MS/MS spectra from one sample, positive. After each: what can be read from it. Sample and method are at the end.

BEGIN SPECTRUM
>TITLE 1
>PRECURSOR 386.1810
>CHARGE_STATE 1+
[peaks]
89.0598 <54> = C4H9O2+,
103.0390 <44> = C4H7O3+,
133.0860 <34> = C6H13O3+,
259.1332 <29> = C16H19O3+ (loss of C2H9NO5),
277.1435 <21> = C16H21O4+ (loss of C2H7NO4),
287.1279 <37> = C17H19O4+ (loss of CH9NO4),
291.1226 <28> = C16H19O5+ (loss of C2H9NO3),
305.1383 <60> = C17H21O5+ (loss of CH7NO3),
315.1227 <23> = C18H19O5+ (loss of H9NO3),
323.1490 <45> = C17H23O6+ (loss of CH5NO2),
333.1332 <62> = C18H21O6+ (loss of 2 H2O + NH3),
351.1070 <21>,
351.1440 <100> = C18H23O7+ (loss of H2O + NH3),
369.1544 <53> = C18H25O8+ (loss of NH3)
END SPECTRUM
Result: Ion C18H28NO8+, likely [M+NH4]+ of C18H24O8; structure open. It comes off at 4.9 min.

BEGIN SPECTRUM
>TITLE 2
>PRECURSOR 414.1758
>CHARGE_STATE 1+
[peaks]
86.0966 <19>,
104.1071 <100>,
184.0735 <89> = C9H12O4+•,
287.1280 <12> = C17H19O4+ (loss of C2H9NO5),
315.1226 <15> = C18H19O5+ (loss of CH9NO4),
315.1594 <11>,
319.1176 <11> = C17H19O6+ (loss of C2H9NO3),
333.1331 <24> = C18H21O6+ (loss of CH7NO3),
351.1441 <19> = C18H23O7+ (loss of CH5NO2),
361.1278 <22> = C19H21O7+ (loss of 2 H2O + NH3),
361.1657 <15>,
379.1385 <37> = C19H23O8+ (loss of H2O + NH3),
379.1769 <16>,
397.1469 <20>
END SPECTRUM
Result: The ion is best explained as C19H28NO9+. It comes off at 4.9 min.

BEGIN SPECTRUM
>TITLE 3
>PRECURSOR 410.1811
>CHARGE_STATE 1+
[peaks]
241.1228 <17> = C16H17O2+ (loss of C4H11NO6),
255.1386 <17> = C17H19O2+ (loss of C3H9NO6),
283.1328 <20> = C18H19O3+ (loss of C2H9NO5),
287.1279 <17> = C17H19O4+ (loss of C3H9NO4),
301.1438 <23> = C18H21O4+ (loss of C2H7NO4),
311.1279 <32> = C19H19O4+ (loss of CH9NO4),
329.1387 <55> = C19H21O5+ (loss of CH7NO3),
347.1496 <44> = C19H23O6+ (loss of CH5NO2),
357.1331 <42> = C20H21O6+ (loss of 2 H2O + NH3),
357.1711 <22>,
375.1443 <100> = C20H23O7+ (loss of H2O + NH3),
375.1829 <19>,
393.1547 <96> = C20H25O8+ (loss of NH3),
410.1808 <24> = C20H28NO8+ (precursor)
END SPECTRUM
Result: Ion formula C20H28NO8+; adduct and structure open. It comes off at 4.9 min.

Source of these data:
Source given for the study: Ocean Environmental Samples
Mass spectrometer: Q Exactive
Method: Q Exactive
Study: 220420 EcoHABMBARI0421 EnvMetabOrbi
Keywords: Ocean
Accession: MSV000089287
